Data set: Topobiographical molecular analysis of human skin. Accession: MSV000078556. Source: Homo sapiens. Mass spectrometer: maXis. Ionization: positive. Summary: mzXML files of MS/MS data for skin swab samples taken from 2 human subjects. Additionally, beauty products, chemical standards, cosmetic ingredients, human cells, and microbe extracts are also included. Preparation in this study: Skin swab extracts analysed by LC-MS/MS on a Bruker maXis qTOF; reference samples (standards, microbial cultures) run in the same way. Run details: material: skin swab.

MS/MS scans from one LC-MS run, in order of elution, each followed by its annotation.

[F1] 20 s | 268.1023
97.0252 4
98.9736 3
110.0700 8 C5H8N3+
119.0340 5
121.0390 4 C6H5N2O+
122.0403 3
124.0737 3
136.0607 100 C5H6N5+
137.0423 3
137.0601 6
139.0490 10 C6H7N2O2+
145.0730 3
146.0276 3
192.0522 3
198.0636 3
210.0499 3
235.0576 4
248.1134 7
266.1562 6
268.1037 99 C10H14N5O4+ (precursor)
Call: [M+H]+ of C10H13N5O4: Adenosine, Nc1ncnc2c1ncn2C1OC(CO)C(O)C1O, or an isomer much like it. Confidence 0.93.
Chance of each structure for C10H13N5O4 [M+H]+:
Adenosine, Nc1ncnc2c1ncn2C1OC(CO)C(O)C1O 46%
5-[(6-aminopurin-9-yl)methyl]oxolane-2,3,4-triol, Nc1ncnc2c1ncn2CC1OC(O)C(O)C1O 12%
2-(6-aminopurin-9-yl)oxane-3,4,5-triol, Nc1ncnc2c1ncn2C1OCC(O)C(O)C1O 4%
other 38%

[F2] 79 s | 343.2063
105.0321 41
106.0389 6
106.0583 5
107.0370 3
159.9297 4
163.0744 94 C10H11O2+
164.0797 17
183.0980 100 C8H16NaO3+
184.1023 11
185.1050 3
233.1473 4
257.0954 4 C10H18NaO6+
266.1019 5
269.0679 5
270.0602 4
281.1062 4
289.0853 4
324.0770 7
Call: The ion is C16H32NaO6+. Confidence 0.97.

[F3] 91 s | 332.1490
105.0329 42 C7H5O+ benzoyl
149.0583 100 C9H9O2+ (piece *CCOC(=O)c1ccccc1)
150.0603 13
151.0676 8
159.0961 5
167.0806 6
171.0927 6
176.1301 6
183.1001 5 C10H15O3+
201.0237 5
203.1317 4
215.0615 9
241.0114 5
247.2020 5
251.0113 5
251.1626 5
267.0759 5
272.0963 6
287.0811 6
315.1066 5
Call: Best structure, with high confidence: Diethylene glycol dibenzoate, O=C(OCCOCCOC(=O)c1ccccc1)c1ccccc1 (C18H18O5, [M+NH4]+). Likely class: Benzene and substituted derivatives. Confidence 0.93.
Chance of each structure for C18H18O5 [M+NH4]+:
Diethylene glycol dibenzoate, O=C(OCCOCCOC(=O)c1ccccc1)c1ccccc1 93%
other 7%

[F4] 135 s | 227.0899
107.0482 13 C7H7O+
109.0625 15 C7H9O+
111.0061 8 C5H3O3+
115.0558 8
120.0216 8
124.0547 13
125.0568 7
133.0250 10
135.0426 31 C8H7O2+
137.0585 16 C8H9O2+
139.0757 11 C8H11O2+
141.0526 8 C7H9O3+
145.0324 8
149.0624 11
152.0418 12
153.0549 12 C8H9O3+
159.0009 8
163.0355 14
165.0507 10
166.0628 17
167.0685 100 C9H11O3+
168.0750 19
169.0471 9 C8H9O4+
178.0602 50
179.0641 8
181.0826 18
182.0956 8
183.0668 12
195.0638 90 C10H11O4+
196.0727 19
197.0794 13 C10H13O4+
199.0953 15 C10H15O4+
209.0798 89 C11H13O4+
212.0680 20
225.1085 29
227.0898 62 C11H15O5+ (precursor)
Call: The ion is C11H15O5+. Confidence 0.95.

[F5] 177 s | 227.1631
97.0635 5 C6H9O+
97.1002 6 C7H13+
99.0436 8 C5H7O2+
99.0788 9 C6H11O+
107.0850 10 C8H11+
109.1007 24 C8H13+
111.0800 7 C7H11O+
119.0838 9 C9H11+
121.0997 7 C9H13+
123.0792 22 C8H11O+
125.0950 23 C8H13O+
126.1003 7
127.0751 6 C7H11O2+
127.1114 24 C8H15O+
131.0849 5 C10H11+
133.0998 17 C10H13+
135.0803 12
137.0968 6 C9H13O+
141.0901 5 C8H13O2+
149.0956 8 C10H13O+
149.1305 15 C11H17+
151.1107 41 C10H15O+
152.1152 6
153.0905 7 C9H13O2+
167.1417 21 C11H19O+
169.1202 14 C10H17O2+
171.1010 5 C9H15O3+
173.1307 6 C13H17+
189.1101 5
191.1418 31 C13H19O+
192.1445 7
209.1527 100 C13H21O2+
210.1559 21
211.1665 6
214.0950 7
227.1640 15 C13H23O3+ (precursor)
Call: C13H23O3+; most likely C13H22O3 as [M+H]+. No structure assigned. Confidence 0.94.

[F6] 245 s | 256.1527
105.0331 24 C7H5O+
117.0905 12 C6H13O2+
123.0425 5 C7H7O2+
124.0472 4
147.9835 3
163.0746 100 C10H11O2+
164.0780 14
239.1281 15 C13H19O4+
240.1267 4
Call: C13H22NO4+; most likely C13H18O4 as [M+NH4]+. No structure assigned. Likely class: Benzene and substituted derivatives. Confidence 0.95.
Chance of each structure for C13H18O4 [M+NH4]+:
1-(2-hydroxypropoxy)propan-2-yl benzoate, CC(O)COCC(C)OC(=O)c1ccccc1 28%
1-(1-hydroxypropan-2-yloxy)propan-2-yl benzoate, CC(CO)OCC(C)OC(=O)c1ccccc1 9%
2-(2-hydroxypropoxy)propyl benzoate, CC(O)COC(C)COC(=O)c1ccccc1 7%
2-(1-hydroxypropan-2-yloxy)propyl benzoate, CC(CO)OC(C)COC(=O)c1ccccc1 3%
other 53%

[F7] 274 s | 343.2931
105.0325 9 C7H5O+
163.0749 22 C10H11O2+
240.2313 100 C15H30NO+
241.2350 21
343.2961 4 C19H39N2O3+ (precursor)
Call: The ion is C19H39N2O3+. Confidence 1.00.

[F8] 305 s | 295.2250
95.0841 14 C7H11+
97.1037 12
105.0690 13 C8H9+
107.0864 14 C8H11+
109.1007 18 C8H13+
113.0579 11 C6H9O2+
119.0850 13 C9H11+
121.0999 17 C9H13+
123.1163 23 C9H15+
125.0948 20 C8H13O+
133.1004 15 C10H13+
135.0814 19 C9H11O+
147.1171 20 C11H15+
148.1191 11
149.0934 11 C10H13O+
149.1321 12 C11H17+
151.1104 18 C10H15O+
151.1392 11
153.1292 12
155.1059 19 C9H15O2+
161.1340 16
163.1112 13 C11H15O+
171.1039 24
179.1405 24 C12H19O+
189.1182 13
193.1224 17 C12H17O2+
193.1601 16
211.1281 16
217.1942 13 C16H25+
242.1983 12
259.2017 14 C18H27O+
260.2079 11
277.1815 11
277.2136 100 C18H29O2+
278.2198 15
295.2253 50 C18H31O3+ (precursor)
Call: The ion is C18H31O3+. Confidence 0.91.

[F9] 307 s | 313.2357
100.0745 3
105.0329 14 C7H5O+
107.0866 4 C8H11+
123.0859 4
127.1129 7 C8H15O+
133.1070 4
135.1145 5 C10H15+
137.1020 3
137.1295 3
141.0923 3
149.0589 47 C9H9O2+
149.0901 3
149.1311 7 C11H17+
150.0614 5
151.1093 5 C10H15O+
151.1435 3
153.0929 3
155.1034 5
159.0767 3
183.0813 4
193.1534 4
199.0751 4
201.1479 3
213.1495 4
249.2664 4
257.1839 3
261.2176 5
268.2600 5
276.2014 4
277.2163 33 C18H29O2+
278.2154 10
279.2303 6
294.2118 4
295.2254 100 C18H31O3+
296.2299 26
297.2296 4
Call: C18H33O4+; most likely C18H32O4 as [M+H]+. No structure assigned. Confidence 0.94.

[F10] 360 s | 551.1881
105.0324 29 C7H5O+
106.0347 3
149.0590 100 C9H9O2+
150.0628 8
193.0857 52 C11H13O3+
341.1004 13 C19H17O6+
342.1065 3
385.1275 8 C21H21O7+
Call: C30H31O10+; most likely C30H30O10 as [M+H]+. No structure assigned. Likely class: Benzene and substituted derivatives. Confidence 0.95.
Chance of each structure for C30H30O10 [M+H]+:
O=C(OCCOCCOC(=O)c1ccccc1C(=O)OCCOCCOC(=O)c1ccccc1)c1ccccc1 (in silico) 22%
other 78%

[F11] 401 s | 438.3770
127.1466 5 C9H19+
133.0848 19
141.1631 5 C10H21+
146.0927 6
151.0936 5
155.0965 3
177.1092 13
183.2099 6 C13H27+
195.1214 9 C8H19O5+
221.1341 5
227.2357 4
239.1489 78 C10H23O6+
240.1508 13
241.1473 5
271.2575 6
272.1522 3
315.1597 3
315.2940 8
340.2067 4
340.7140 3
346.6917 4
377.3176 3
383.2139 3
406.2541 4
408.1453 3
421.3512 100 C23H49O6+
422.3528 26
423.3535 5
438.3789 4 C23H52NO6+ (precursor)
Call: C23H52NO6+; most likely C23H48O6 as [M+NH4]+. No structure assigned. Likely class: Organooxygen compounds. Confidence 0.93.
Chance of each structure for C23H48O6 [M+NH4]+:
2-[2-[2-[2-(2-tridecoxyethoxy)ethoxy]ethoxy]ethoxy]ethanol, CCCCCCCCCCCCCOCCOCCOCCOCCOCCO 37%
CCCCCCCCCCC(C)COCCOCCOCCOCCOCCO (in silico) 3%
other 60%

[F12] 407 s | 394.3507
133.0857 16
151.0953 4 C6H15O4+
177.1106 5
195.1223 100 C8H19O5+
196.1254 9
377.3244 39 C21H45O5+
378.3284 10
Call: C21H48NO5+; most likely C21H44O5 as [M+NH4]+. No structure assigned. Likely class: Organooxygen compounds. Confidence 0.92.
Chance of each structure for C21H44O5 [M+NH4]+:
2-[2-[2-(2-tridecoxyethoxy)ethoxy]ethoxy]ethanol, CCCCCCCCCCCCCOCCOCCOCCOCCO 26%
2-[2-[2-[2-(11-methyldodecoxy)ethoxy]ethoxy]ethoxy]ethanol, CC(C)CCCCCCCCCCOCCOCCOCCOCCO 3%
other 71%

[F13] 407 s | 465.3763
89.0628 7
99.1103 6
111.1184 7
114.1322 7
122.0788 6
127.1459 9 C9H19+
132.0989 7
133.0853 47
177.1127 30
178.1139 10
183.2095 10 C13H27+
185.0937 7
195.1235 14 C8H19O5+
199.0022 6
211.8578 6
219.1334 7
221.1379 12
222.0242 6
239.1494 17 C10H23O6+
265.1632 19 C12H25O6+
271.2635 10 C17H35O2+
277.2101 10
283.1738 100 C12H27O7+
284.1742 19
285.1860 12
293.1631 6
315.2876 15 C19H39O3+
317.2916 7
350.9359 7
396.0265 7
409.1743 6
413.1896 7
421.3549 8 C23H49O6+
422.3857 7
435.7654 6
465.3762 63 C25H53O7+ (precursor)
Call: C25H53O7+; most likely C25H52O7 as [M+H]+. No structure assigned. Likely class: Organooxygen compounds. Confidence 0.91.
Chance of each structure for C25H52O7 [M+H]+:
CCCCCCCCCCCCCOCCOCCOCCOCCOCCOCCO 21%
CC(C)CCCCCCCCCCOCCOCCOCCOCCOCCOCCO 12%
other 67%

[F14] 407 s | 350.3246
107.0682 4
133.0851 7
151.0954 100 C6H15O4+
152.0969 7
183.2112 5 C13H27+
333.2996 26 C19H41O4+
334.3027 11
335.3060 4
Call: C19H44NO4+; most likely C19H40O4 as [M+NH4]+. No structure assigned. Confidence 0.97.
Chance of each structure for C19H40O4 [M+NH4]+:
2-[2-(2-tridecoxyethoxy)ethoxy]ethanol, CCCCCCCCCCCCCOCCOCCOCCO 10%
2-[2-[2-(11-methyldodecoxy)ethoxy]ethoxy]ethanol, CC(C)CCCCCCCCCCOCCOCCOCCO 4%
other 86%

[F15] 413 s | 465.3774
122.0823 8
123.0838 7
127.1444 11
133.0861 63
141.1680 6
157.1040 6
177.1121 43
183.2095 19 C13H27+
184.2104 7
195.1222 12 C8H19O5+
197.0412 7
201.0466 7
217.9462 7
221.1371 27
222.1369 7
239.1476 21 C10H23O6+
259.2522 6
271.2567 11
276.2116 6
277.2137 6
278.1446 6
283.1737 100 C12H27O7+
284.1750 12
296.1871 6
297.1939 6
315.2852 6 C19H39O3+
316.2975 6
321.2386 6
337.1049 7
348.6754 6
408.2864 6
421.3613 9
424.2144 6
447.3041 6
463.3266 7
465.3728 17 C25H53O7+ (precursor)
Call: C25H53O7+; most likely C25H52O7 as [M+H]+. No structure assigned. Likely class: Organooxygen compounds. Confidence 0.90.
Chance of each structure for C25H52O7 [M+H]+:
CCCCCCCCCCCCCOCCOCCOCCOCCOCCOCCO 21%
CC(C)CCCCCCCCCCOCCOCCOCCOCCOCCOCCO 12%
other 67%

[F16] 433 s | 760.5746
89.0591 1 C4H9O2+
117.0908 1 C6H13O2+
133.0854 2 C6H13O3+
153.0143 1
161.0962 1 C11H13O+
175.0935 1 C8H15O4+
177.1123 2 C8H17O4+
187.1116 1 C13H15O+
197.2281 1
214.9889 1
221.1349 2 C10H21O5+
235.0093 1
246.0346 1
265.1590 1 C19H21O+
283.1757 1
285.2800 3 C18H37O2+
312.1987 1 C13H30NO7+
329.3072 4
331.2190 1
353.2229 2 C27H29+
361.9865 1
365.1442 2 C15H25O10+
373.3233 1
397.2383 1
415.2594 1
418.2976 1 C25H40NO4+
435.3698 1 C24H51O6+
449.3027 2
503.3102 1
505.8832 1
655.5035 1
705.4633 1
743.5478 13 C38H79O13+
744.5516 7
745.5553 2
760.5775 100 C38H82NO13+ (precursor)
Call: The ion is C38H82NO13+. Confidence 0.94.

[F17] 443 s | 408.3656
107.0710 3
133.0850 13
134.0898 4
177.1129 3
195.1218 41 C8H19O5+
196.1247 3
197.2284 9
285.2750 4
286.2807 6
303.2853 5 C18H39O3+
391.3399 100 C22H47O5+
392.3432 22
393.3447 4
Call: C22H50NO5+; most likely C22H46O5 as [M+NH4]+. No structure assigned. Confidence 0.96.
Chance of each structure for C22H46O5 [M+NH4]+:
2-[2-[2-(2-tetradecoxyethoxy)ethoxy]ethoxy]ethanol, CCCCCCCCCCCCCCOCCOCCOCCOCCO 45%
CCCCCCCCCCC(C)CCOCCOCCOCCOCCO (in silico) 3%
other 52%

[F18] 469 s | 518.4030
105.0685 15 C8H9+
107.0859 12 C8H11+
109.1020 14 C8H13+
111.0796 7 C7H11O+
123.0419 8 C7H7O2+
123.0780 18 C8H11O+
125.0934 6
132.0852 9
135.0792 8 C9H11O+
152.1155 7
153.0536 7 C8H9O3+
165.0900 6 C10H13O2+
169.0887 6
177.0901 20 C11H13O2+
178.0962 7
227.1265 56 C12H19O4+
228.1313 11
239.2341 7 C16H31O+
243.1208 25 C12H19O5+
245.1367 93 C12H21O5+
246.1420 10
284.2554 8 C17H34NO2+
313.2737 52 C19H37O3+
313.3167 13
314.2763 32
331.2786 7 C19H39O4+
377.1992 7
446.3835 8 C25H52NO5+
459.3167 8
465.3871 7
481.3495 50
482.3564 21
483.3672 100 C28H51O6+
484.3649 33 C27H50NO6+
485.3702 15
516.3449 8
Call: The ion is C28H56NO7+. Likely class: Glycerolipids. Confidence 0.90.
